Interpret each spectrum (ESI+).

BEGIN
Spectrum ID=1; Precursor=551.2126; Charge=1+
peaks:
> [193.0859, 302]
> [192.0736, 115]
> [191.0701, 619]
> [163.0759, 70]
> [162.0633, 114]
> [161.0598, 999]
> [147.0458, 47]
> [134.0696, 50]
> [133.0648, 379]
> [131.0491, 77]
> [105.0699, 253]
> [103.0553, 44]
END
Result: Level 3: related to the [M+H-H2O]+ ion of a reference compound, COc1ccc(C(OC2OC(CO)C(O)C(O)C2O)C(CO)Oc2ccc(C=CCO)cc2OC)cc1O, with +CH2O (+30.0106 Da). Ion formula C27H35O12+. The scaffold is a hypothesis. Elutes at 2.3 min.
Peak assignments: 193.0859: C11H13O3+; 191.0701: C11H11O3+; 163.0759: C10H11O2+; 161.0598: C10H9O2+; 133.0648: C9H9O+; 131.0491: C9H7O+; 105.0699: C8H9+

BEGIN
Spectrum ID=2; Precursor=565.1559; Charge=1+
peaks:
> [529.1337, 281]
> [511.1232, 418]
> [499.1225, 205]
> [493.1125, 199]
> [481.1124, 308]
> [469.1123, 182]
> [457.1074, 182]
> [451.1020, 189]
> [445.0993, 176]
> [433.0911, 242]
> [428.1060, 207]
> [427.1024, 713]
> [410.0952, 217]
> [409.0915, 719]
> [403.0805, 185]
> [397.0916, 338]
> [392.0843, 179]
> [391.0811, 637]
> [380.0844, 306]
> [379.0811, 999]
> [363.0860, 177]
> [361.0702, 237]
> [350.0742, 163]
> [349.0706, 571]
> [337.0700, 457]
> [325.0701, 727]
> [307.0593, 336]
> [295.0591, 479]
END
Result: Level 2: Isoschaftoside | C26H28O14 | [M+H]+ | O=c1cc(-c2ccc(O)cc2)oc2c(C3OC(CO)C(O)C(O)C3O)c(O)c(C3OCC(O)C(O)C3O)c(O)c12. (Flavonoids). Elutes at 2.2 min.
Peak assignments: 529.1337: C26H25O12+ (loss of 2 H2O); 511.1232: C26H23O11+ (loss of 3 H2O); 499.1225: C25H23O11+ (loss of CH6O3); 493.1125: C26H21O10+ (loss of H8O4); 481.1124: C25H21O10+ (loss of CH8O4); 469.1123: C24H21O10+ (loss of C2H8O4); 451.1020: C24H19O9+; 433.0911: C24H17O8+; 427.1024: C22H19O9+; 403.0805: C23H15O7+; 397.0916: C21H17O8+; 337.0700: C19H13O6+; 325.0701: C18H13O6+; 307.0593: C18H11O5+; 295.0591: C17H11O5+

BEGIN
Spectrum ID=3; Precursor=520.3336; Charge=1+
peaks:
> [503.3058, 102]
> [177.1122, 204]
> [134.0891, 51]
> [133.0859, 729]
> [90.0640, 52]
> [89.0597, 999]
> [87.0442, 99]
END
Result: Neutral formula C22H46O12 ([M+NH4]+); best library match undecaethylene glycol, SMILES OCCOCCOCCOCCOCCOCCOCCOCCOCCOCCOCCO. Belongs to Organooxygen compounds. Elutes at 2.3 min.
Peak assignments: 503.3058: C22H47O12+ (loss of NH3); 177.1122: C8H17O4+; 133.0859: C6H13O3+; 89.0597: C4H9O2+; 87.0442: C4H7O2+

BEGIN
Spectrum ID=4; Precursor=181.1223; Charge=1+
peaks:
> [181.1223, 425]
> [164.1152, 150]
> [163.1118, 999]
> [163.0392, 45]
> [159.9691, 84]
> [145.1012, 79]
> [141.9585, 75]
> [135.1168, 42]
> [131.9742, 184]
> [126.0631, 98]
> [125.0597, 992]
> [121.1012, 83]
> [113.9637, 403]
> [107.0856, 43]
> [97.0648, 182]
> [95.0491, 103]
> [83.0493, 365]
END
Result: C11H17O2+; most likely C11H16O2 as [M+H]+. No structure assigned. Elutes at 2.2 min.
Peak assignments: 181.1223: precursor; 163.1118: C11H15O+ (loss of H2O); 145.1012: C11H13+ (loss of 2 H2O); 135.1168: C10H15+ (loss of CH2O2); 125.0597: C7H9O2+ (loss of C4H8); 121.1012: C9H13+ (loss of C2H4O2); 107.0856: C8H11+ (loss of C3H6O2); 97.0648: C6H9O+ (loss of C5H8O); 95.0491: C6H7O+ (loss of C5H10O); 83.0493: C5H7O+ (loss of C6H10O)

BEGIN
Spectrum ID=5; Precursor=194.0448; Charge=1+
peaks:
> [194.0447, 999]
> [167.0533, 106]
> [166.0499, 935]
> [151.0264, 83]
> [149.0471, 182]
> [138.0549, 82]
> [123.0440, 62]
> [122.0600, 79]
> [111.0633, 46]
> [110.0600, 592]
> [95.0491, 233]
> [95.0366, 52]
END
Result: The ion is C9H8NO4+. Elutes at 2.1 min.
Peak assignments: 194.0447: precursor; 166.0499: C8H8NO3+ (loss of CO); 149.0471: C8H7NO2+•; 138.0549: C7H8NO2+ (loss of C2O2); 123.0440: C7H7O2+ (loss of C2HNO2); 122.0600: C7H8NO+ (loss of C2O3); 110.0600: C6H8NO+ (loss of C3O3); 95.0491: C6H7O+ (loss of C3HNO3)

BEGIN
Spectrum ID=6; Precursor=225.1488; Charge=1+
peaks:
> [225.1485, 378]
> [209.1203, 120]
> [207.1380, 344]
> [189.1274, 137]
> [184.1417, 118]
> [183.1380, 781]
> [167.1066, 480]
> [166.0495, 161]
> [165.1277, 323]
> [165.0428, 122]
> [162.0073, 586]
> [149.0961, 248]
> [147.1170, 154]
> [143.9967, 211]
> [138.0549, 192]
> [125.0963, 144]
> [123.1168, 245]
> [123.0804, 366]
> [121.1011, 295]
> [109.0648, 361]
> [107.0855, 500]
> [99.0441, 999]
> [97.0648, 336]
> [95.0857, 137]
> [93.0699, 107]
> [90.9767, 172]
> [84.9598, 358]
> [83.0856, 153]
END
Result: C13H21O3+; most likely C13H20O3 as [M+H]+. No structure assigned. Elutes at 2.7 min.
Peak assignments: 225.1485: precursor; 207.1380: C13H19O2+ (loss of H2O); 189.1274: C13H17O+ (loss of 2 H2O); 183.1380: C11H19O2+ (loss of C2H2O); 167.1066: C10H15O2+ (loss of C3H6O); 165.1277: C11H17O+ (loss of C2H4O2); 149.0961: C10H13O+ (loss of C3H8O2); 147.1170: C11H15+ (loss of C2H6O3); 125.0963: C8H13O+; 123.1168: C9H15+; 123.0804: C8H11O+; 121.1011: C9H13+; 109.0648: C7H9O+; 107.0855: C8H11+; 99.0441: C5H7O2+; 97.0648: C6H9O+; 95.0857: C7H11+; 93.0699: C7H9+; 83.0856: C6H11+

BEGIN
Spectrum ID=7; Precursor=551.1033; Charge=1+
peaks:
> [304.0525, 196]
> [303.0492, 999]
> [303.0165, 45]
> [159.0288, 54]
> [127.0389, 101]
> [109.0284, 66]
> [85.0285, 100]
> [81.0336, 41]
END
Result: C24H23O15+; most likely C24H22O15 as [M+H]+. No structure assigned. Likely class: Flavonoids. Elutes at 2.7 min.
Peak assignments: 303.0492: C15H11O7+; 159.0288: C6H7O5+; 127.0389: C6H7O3+; 109.0284: C6H5O2+; 85.0285: C4H5O2+; 81.0336: C5H5O+

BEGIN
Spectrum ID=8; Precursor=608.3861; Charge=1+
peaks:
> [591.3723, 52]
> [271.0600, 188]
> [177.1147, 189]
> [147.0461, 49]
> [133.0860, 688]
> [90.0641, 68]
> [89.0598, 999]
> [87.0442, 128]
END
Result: Formula C26H54O14, ion [M+NH4]+. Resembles HO-PEG13-OH (OCCOCCOCCOCCOCCOCCOCCOCCOCCOCCOCCOCCOCCO) but not peak for peak; possibly an isomer. Elutes at 2.5 min.
Peak assignments: 177.1147: C11H15NO+•; 133.0860: C6H13O3+; 89.0598: C4H9O2+; 87.0442: C4H7O2+

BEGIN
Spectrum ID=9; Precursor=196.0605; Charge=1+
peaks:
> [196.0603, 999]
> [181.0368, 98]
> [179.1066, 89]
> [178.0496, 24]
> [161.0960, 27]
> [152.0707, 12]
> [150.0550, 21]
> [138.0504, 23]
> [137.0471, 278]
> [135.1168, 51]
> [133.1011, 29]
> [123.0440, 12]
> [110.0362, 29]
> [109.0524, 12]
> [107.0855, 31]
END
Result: C9H10NO4+; most likely C9H9NO4 as [M+H]+. No structure assigned. Elutes at 2.5 min.
Peak assignments: 196.0603: precursor; 181.0368: C8H7NO4+•; 178.0496: C9H8NO3+ (loss of H2O); 152.0707: C8H10NO2+ (loss of CO2); 150.0550: C8H8NO2+ (loss of CH2O2); 137.0471: C7H7NO2+•; 123.0440: C7H7O2+ (loss of C2H3NO2); 110.0362: C6H6O2+•

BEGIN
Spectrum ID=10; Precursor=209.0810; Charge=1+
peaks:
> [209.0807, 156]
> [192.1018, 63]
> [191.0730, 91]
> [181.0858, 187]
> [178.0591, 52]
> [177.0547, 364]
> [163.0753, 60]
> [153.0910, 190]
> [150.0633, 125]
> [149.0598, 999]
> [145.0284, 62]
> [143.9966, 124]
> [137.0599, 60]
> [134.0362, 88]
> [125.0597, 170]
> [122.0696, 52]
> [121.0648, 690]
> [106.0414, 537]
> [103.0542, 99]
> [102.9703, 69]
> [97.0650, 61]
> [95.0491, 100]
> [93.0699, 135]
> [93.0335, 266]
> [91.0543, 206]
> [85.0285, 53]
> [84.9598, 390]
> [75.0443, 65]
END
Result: The ion is C11H13O4+. Elutes at 2.5 min.
Peak assignments: 209.0807: precursor; 181.0858: C10H13O3+ (loss of CO); 177.0547: C10H9O3+ (loss of CH4O); 163.0753: C10H11O2+ (loss of CH2O2); 153.0910: C9H13O2+ (loss of C2O2); 149.0598: C9H9O2+ (loss of C2H4O2); 145.0284: C9H5O2+ (loss of C2H8O2); 137.0599: C8H9O2+ (loss of C3H4O2); 125.0597: C7H9O2+ (loss of C4H4O2); 121.0648: C8H9O+ (loss of C3H4O3); 106.0414: C7H6O+•; 103.0542: C8H7+; 97.0650: C6H9O+; 95.0491: C6H7O+; 93.0699: C7H9+; 93.0335: C6H5O+; 91.0543: C7H7+; 85.0285: C4H5O2+; 75.0443: C3H7O2+

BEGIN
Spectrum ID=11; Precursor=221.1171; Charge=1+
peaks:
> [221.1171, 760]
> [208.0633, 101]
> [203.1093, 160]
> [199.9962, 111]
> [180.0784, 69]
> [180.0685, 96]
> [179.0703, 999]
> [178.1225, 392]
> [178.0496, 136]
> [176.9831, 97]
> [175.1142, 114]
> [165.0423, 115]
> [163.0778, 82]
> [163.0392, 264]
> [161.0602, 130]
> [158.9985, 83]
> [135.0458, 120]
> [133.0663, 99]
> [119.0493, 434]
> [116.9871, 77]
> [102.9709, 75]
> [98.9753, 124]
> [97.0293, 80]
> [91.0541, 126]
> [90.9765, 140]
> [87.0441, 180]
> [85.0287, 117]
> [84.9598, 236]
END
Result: The ion is C13H17O3+. Elutes at 2.3 min.
Peak assignments: 221.1171: precursor; 179.0703: C10H11O3+ (loss of C3H6); 163.0392: C9H7O3+ (loss of C4H10); 161.0602: C10H9O2+ (loss of C3H8O); 119.0493: C8H7O+; 97.0293: C5H5O2+; 91.0541: C7H7+; 87.0441: C4H7O2+; 85.0287: C4H5O2+

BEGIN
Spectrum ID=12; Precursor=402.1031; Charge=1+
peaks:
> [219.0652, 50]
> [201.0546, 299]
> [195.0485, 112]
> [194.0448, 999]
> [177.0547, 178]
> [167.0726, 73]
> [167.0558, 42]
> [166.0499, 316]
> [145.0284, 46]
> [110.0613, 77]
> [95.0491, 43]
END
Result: C16H20NO11+; most likely C16H19NO11 as [M+H]+. No structure assigned. Elutes at 2.4 min.
Peak assignments: 219.0652: C12H11O4+; 201.0546: C12H9O3+; 194.0448: C9H8NO4+; 177.0547: C10H9O3+; 166.0499: C8H8NO3+; 145.0284: C9H5O2+; 95.0491: C6H7O+

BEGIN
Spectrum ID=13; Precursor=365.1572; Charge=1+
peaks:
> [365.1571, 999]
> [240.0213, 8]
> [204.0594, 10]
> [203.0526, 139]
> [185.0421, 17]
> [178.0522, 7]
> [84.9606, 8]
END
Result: C17H26NaO7+; most likely C17H26O7 as [M+Na]+. No structure assigned. Elutes at 2.2 min.
Structure candidates for C17H26O7 [M+Na]+, most likely first: CC(C)(CCc1ccc(O)cc1)OC1OC(CO)C(O)C(O)C1O (0.27); Jasmolone glucoside, CCC=CCC1=C(C)C(OC2OC(CO)C(O)C(O)C2O)CC1=O (0.04); not listed (0.69)
Peak assignments: 365.1571: precursor; 203.0526: C6H12NaO6+; 185.0421: C6H10NaO5+

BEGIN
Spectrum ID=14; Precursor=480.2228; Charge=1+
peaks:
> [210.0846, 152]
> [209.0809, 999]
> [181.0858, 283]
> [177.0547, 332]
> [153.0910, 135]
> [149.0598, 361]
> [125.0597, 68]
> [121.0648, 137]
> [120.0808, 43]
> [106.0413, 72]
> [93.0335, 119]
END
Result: C24H34NO9+; most likely C24H30O9 as [M+NH4]+. No structure assigned. Elutes at 2.4 min.
Peak assignments: 209.0809: C11H13O4+; 181.0858: C10H13O3+; 177.0547: C10H9O3+; 153.0910: C9H13O2+; 149.0598: C9H9O2+; 125.0597: C7H9O2+; 121.0648: C8H9O+; 93.0335: C6H5O+

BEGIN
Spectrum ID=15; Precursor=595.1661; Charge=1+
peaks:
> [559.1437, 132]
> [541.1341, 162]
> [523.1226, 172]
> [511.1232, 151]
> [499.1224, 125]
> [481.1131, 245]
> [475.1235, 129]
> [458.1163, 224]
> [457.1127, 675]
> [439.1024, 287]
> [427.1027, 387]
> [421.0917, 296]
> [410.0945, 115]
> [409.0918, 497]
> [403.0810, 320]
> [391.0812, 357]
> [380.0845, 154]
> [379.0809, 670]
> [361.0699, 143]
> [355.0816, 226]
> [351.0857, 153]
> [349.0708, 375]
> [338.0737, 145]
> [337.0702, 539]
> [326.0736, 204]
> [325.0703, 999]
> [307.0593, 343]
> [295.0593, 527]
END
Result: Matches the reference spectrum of Vicenin 2. Formula C27H30O15, ion [M+H]+, structure C1(O)C(O)C(CO)OC(c2c(O)c(C3OC(CO)C(O)C(O)C3O)c(O)c3c(=O)cc(-c4ccc(O)cc4)oc23)C1O. Could also be 5,7-dihydroxy-3-(4-hydroxyphenyl)-6,8-bis[3,4,5-trihydroxy-6-(hydroxymethyl)oxan-2-yl]chromen-4-one (O=c1c(-c2ccc(O)cc2)coc2c(C3OC(CO)C(O)C(O)C3O)c(O)c(C3OC(CO)C(O)C(O)C3O)c(O)c12). (Flavonoids). Elutes at 2.1 min.
Peak assignments: 559.1437: C27H27O13+ (loss of 2 H2O); 541.1341: C27H25O12+ (loss of 3 H2O); 523.1226: C27H23O11+ (loss of H8O4); 511.1232: C26H23O11+ (loss of CH8O4); 499.1224: C25H23O11+ (loss of C2H8O4); 481.1131: C25H21O10+; 475.1235: C23H23O11+; 457.1127: C23H21O10+; 427.1027: C22H19O9+; 355.0816: C19H15O7+; 351.0857: C20H15O6+; 337.0702: C19H13O6+; 325.0703: C18H13O6+; 307.0593: C18H11O5+; 295.0593: C17H11O5+

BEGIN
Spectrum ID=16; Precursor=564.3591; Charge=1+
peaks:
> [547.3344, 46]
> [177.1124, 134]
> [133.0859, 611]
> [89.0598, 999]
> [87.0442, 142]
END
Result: Level 3: C24H50O13 | [M+NH4]+ | dodecaethylene glycol or isomer | OCCOCCOCCOCCOCCOCCOCCOCCOCCOCCOCCOCCO. Compound class: Organic oxygen compounds > Organooxygen compounds. Elutes at 2.4 min.
Peak assignments: 547.3344: C24H51O13+ (loss of NH3); 177.1124: C8H17O4+; 133.0859: C6H13O3+; 89.0598: C4H9O2+; 87.0442: C4H7O2+

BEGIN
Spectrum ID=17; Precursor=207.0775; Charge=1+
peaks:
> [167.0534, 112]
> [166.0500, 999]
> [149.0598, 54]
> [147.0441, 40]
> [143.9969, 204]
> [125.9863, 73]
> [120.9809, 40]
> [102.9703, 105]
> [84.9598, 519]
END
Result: Not annotated. Elutes at 2.7 min.

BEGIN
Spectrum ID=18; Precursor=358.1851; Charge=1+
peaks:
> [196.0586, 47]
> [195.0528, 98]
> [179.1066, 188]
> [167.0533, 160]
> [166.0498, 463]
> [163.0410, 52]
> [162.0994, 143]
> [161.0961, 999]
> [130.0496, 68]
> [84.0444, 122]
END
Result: The ion is C17H28NO7+. Elutes at 2.4 min.
Peak assignments: 179.1066: C11H15O2+; 166.0498: C8H8NO3+; 161.0961: C11H13O+

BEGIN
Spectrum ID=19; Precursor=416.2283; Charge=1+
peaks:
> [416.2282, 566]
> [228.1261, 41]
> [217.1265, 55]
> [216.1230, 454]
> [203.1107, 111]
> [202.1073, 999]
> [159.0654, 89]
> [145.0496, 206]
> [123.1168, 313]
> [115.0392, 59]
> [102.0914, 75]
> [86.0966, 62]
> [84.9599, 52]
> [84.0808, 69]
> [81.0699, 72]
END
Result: C20H34NO8+; most likely C20H33NO8 as [M+H]+. No structure assigned. Elutes at 2.2 min.
Peak assignments: 416.2282: precursor; 216.1230: C10H18NO4+; 202.1073: C9H16NO4+; 159.0654: C7H11O4+; 145.0496: C6H9O4+; 123.1168: C9H15+; 115.0392: C5H7O3+; 102.0914: C5H12NO+; 86.0966: C5H12N+; 84.0808: C5H10N+; 81.0699: C6H9+

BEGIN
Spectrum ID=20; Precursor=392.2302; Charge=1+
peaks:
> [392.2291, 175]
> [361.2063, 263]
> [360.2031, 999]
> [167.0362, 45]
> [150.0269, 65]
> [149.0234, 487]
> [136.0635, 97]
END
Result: Not annotated. Elutes at 2.4 min.

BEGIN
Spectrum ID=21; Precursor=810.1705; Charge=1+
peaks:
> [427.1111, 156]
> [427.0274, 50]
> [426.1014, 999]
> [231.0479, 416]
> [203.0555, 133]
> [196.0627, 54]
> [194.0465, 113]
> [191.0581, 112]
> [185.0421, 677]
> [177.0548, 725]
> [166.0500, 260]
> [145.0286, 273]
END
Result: No annotation. Elutes at 2.1 min.

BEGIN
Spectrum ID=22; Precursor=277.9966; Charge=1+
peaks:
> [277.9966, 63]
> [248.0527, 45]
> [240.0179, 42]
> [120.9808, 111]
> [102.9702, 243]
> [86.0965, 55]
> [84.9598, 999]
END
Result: Unassigned. Elutes at 2.1 min.

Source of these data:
Species: Zea mays with Bacillus subtilis
Acquired on: Q-Exactive
Study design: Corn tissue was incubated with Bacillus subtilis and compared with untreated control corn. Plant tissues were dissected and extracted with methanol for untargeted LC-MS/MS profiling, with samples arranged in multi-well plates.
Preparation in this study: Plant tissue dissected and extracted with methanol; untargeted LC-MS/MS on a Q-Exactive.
Extract: methanol
Treatment: Bacillus subtilis inoculation
Material: corn plant tissue
Project: Corn-Bacillus Interaction V
